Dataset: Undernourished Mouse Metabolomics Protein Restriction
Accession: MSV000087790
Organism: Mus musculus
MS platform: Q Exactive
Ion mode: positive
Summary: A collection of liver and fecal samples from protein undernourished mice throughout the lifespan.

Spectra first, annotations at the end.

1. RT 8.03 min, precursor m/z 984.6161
strong (>30%): 187.1341 [C10H19O3+] 127.1126 [C8H15O+] 109.1019 [C8H13+]
medium (5-30%): 355.2526 337.2387 [C20H33O4+] 169.1235 [C10H17O2+] 151.1128 [C10H15O+] 133.1021 [C10H13+] 123.1176 [C9H15+] 107.0862 [C8H11+] 105.0707 [C8H9+] 81.0704 [C6H9+] 67.0547 [C5H7+]
weak (<5%): 523.3658 415.2688 93.0705 [C7H9+] 79.0546 69.0702
2. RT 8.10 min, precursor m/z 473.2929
strong (>30%): 177.0556 [C10H9O3+] 145.0293 [C9H5O2+]
medium (5-30%): 149.0605 [C9H9O2+] 117.0341 [C8H5O+]
weak (<5%): 173.1330 133.1017 109.1019 107.0861 [C8H11+] 105.0705 95.0860 93.0707 89.0390 [C7H5+] 81.0703 69.0702
3. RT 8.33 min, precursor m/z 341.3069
strong (>30%): 267.2699 [C18H35O+ loss of C3H6O2] 109.1019 [C8H13+] 97.1018 [C7H13+] 95.0861 [C7H11+] 83.0860 [C6H11+] 81.0704 [C6H9+] 75.0445 69.0704 [C5H9+] 67.0547 [C5H7+] 57.0341 [C3H5O+]
medium (5-30%): 341.3055 [C21H41O3+ (precursor)] 249.2592 [C18H33+ loss of C3H8O3] 137.1333 [C10H17+] 123.1179 [C9H15+] 111.1173 [C8H15+] 71.0860 [C5H11+] 57.0705 [C4H9+] 55.0549 [C4H7+]
4. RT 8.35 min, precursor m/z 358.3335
strong (>30%): 111.1175 [C8H15+] 109.1019 [C8H13+] 97.1018 [C7H13+] 95.0861 [C7H11+] 83.0861 [C6H11+] 81.0704 [C6H9+] 75.0445 [C3H7O2+] 69.0703 [C5H9+] 67.0548 [C5H7+] 57.0341 [C3H5O+]
medium (5-30%): 267.2687 [C18H35O+ loss of C3H9NO2] 249.2593 [C18H33+] 137.1332 [C10H17+] 125.1331 [C9H17+] 123.1177 [C9H15+] 71.0860 [C5H11+] 57.0705 [C4H9+] 55.0549 [C4H7+]
5. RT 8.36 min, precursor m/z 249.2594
strong (>30%): 109.1021 [C8H13+] 95.0862 [C7H11+] 81.0704 [C6H9+] 67.0548 [C5H7+]
medium (5-30%): 230.2484 137.1337 [C10H17+] 123.1175 [C9H15+] 111.1177 [C8H15+] 97.1019 [C7H13+] 83.0859 [C6H11+] 79.0546 [C6H7+] 69.0703 [C5H9+] 55.0549 [C4H7+]
weak (<5%): 174.9003 86.0967 57.0703 [C4H9+]
6. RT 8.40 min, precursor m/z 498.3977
strong (>30%): 498.3976 [C32H52NO3+ (precursor)] 313.2753 [C19H37O3+] 109.1018 [C8H13+] 95.0861 [C7H11+] 81.0704 [C6H9+]
medium (5-30%): 480.3830 159.1178 [C12H15+] 155.0113 133.1018 [C10H13+] 121.1020 [C9H13+] 119.0863 [C9H11+] 107.0861 [C8H11+] 105.0705 [C8H9+] 93.0704 [C7H9+] 88.0398 [C3H6NO2+] 71.0859 [C5H11+] 67.0547 [C5H7+] 57.0704 [C4H9+]
7. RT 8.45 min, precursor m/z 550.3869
strong (>30%): 550.3860 [C28H57NO7P+ (precursor)] 184.0733 [C5H15NO4P+] 124.9999 [C2H6O4P+] 104.1071 [C5H14NO+] 86.0965 [C5H12N+]
medium (5-30%): 532.3806 [C28H55NO6P+ loss of H2O] 165.0908 95.0858 [C7H11+] 60.0810 [C3H10N+]
weak (<5%): 504.2829 306.2005 185.8248 177.0552 [C10H9O3+] 145.0293 81.0699 [C6H9+] 79.0546 71.0728 55.0544 [C4H7+]
8. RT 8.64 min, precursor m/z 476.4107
strong (>30%): 441.3734 [C30H49O2+ loss of H2O + NH3] 203.1794 [C15H23+] 177.1638 [C13H21+] 165.0912 [C10H13O2+] 135.1169 [C10H15+] 133.1014 [C10H13+] 121.1013 [C9H13+] 119.0857 [C9H11+] 109.1012 [C8H13+] 107.0857 [C8H11+] 105.0699 [C8H9+] 95.0856 [C7H11+] 93.0699 [C7H9+] 81.0700 [C6H9+]
medium (5-30%): 423.3623 [C30H47O+ loss of 2 H2O + NH3] 161.1326 [C12H17+] 147.1165 123.1170 [C9H15+]
9. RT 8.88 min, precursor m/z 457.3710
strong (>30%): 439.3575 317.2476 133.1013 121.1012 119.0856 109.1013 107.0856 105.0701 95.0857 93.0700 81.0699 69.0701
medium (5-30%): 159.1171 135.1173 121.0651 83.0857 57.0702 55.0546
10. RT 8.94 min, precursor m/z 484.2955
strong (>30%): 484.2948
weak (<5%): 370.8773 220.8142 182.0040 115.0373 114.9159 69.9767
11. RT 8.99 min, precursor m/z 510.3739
strong (>30%): 142.0267 [C2H9NO4P+]
medium (5-30%): 369.3517 [C27H45+] 165.0921 161.1327 [C12H17+] 151.0755 147.1166 135.1170 [C10H15+] 119.0854 [C9H11+] 109.1014 [C8H13+] 107.0856 [C8H11+] 105.0701 [C8H9+] 95.0860 [C7H11+] 93.0699 [C7H9+] 83.0856 [C6H11+] 81.0701 [C6H9+] 71.0857 [C5H11+] 69.0700 [C5H9+] 55.0546

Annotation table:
1 (984.6161): Ion C48H90NO19+, likely [M+NH4]+ of C48H86O19; structure open. Likely class: Fatty Acyls.
Chance of each structure for C48H86O19 [M+NH4]+: 17% Halymecin B, CCCCCC(O)CC(CC(=O)OC(CCCCC)CC(O)CC(=O)OC(CCCCC)CC(CC(=O)OC(CCCCC)CC(O)CC(=O)O)OC(C)=O)OC1OC(CO)C(O)C(O)C1O; 5% CCCCCC(CC(CC(=O)OC(CCCCC)CC(O)CC(=O)OC(CCCCC)CC(O)CC(=O)OC(CCCCC)CC(O)CC(=O)O)OC1OC(CO)C(O)C(O)C1O)OC(C)=O (in silico); 78% none of these
2 (473.2929): Composition C28H41O6+; not identified further.
3 (341.3069): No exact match. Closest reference: MG 18:1 ([M+H-H2O]+ 339.2894), shifted by +2.0157 (+H2). (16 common, 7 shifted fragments) That gives C21H41O3+. Suggests two more hydrogens (a reduced form). The formula is firmer than the structure.
4 (358.3335): Composition C21H44NO3+; not identified further.
5 (249.2594): Composition C18H33+; not identified further. Co-elutes with 4, which gives this ion as a fragment: possibly formed in the source.
6 (498.3977): Level 4: C32H52NO3+.
7 (550.3869): Composition C28H57NO7P+; not identified further. Likely class: Glycerophospholipids.
8 (476.4107): Ion C30H54NO3+, likely [M+NH4]+ of C30H50O3; structure open.
9 (457.3710): Unassigned.
10 (484.2955): No annotation.
11 (510.3739): C29H52NO4P, [M+H]+: CC(C)CCCC(C)C1CCC2C3CC=C4CC(OP(=O)(O)OCCN)CCC4(C)C3CCC12C or an isomer (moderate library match).
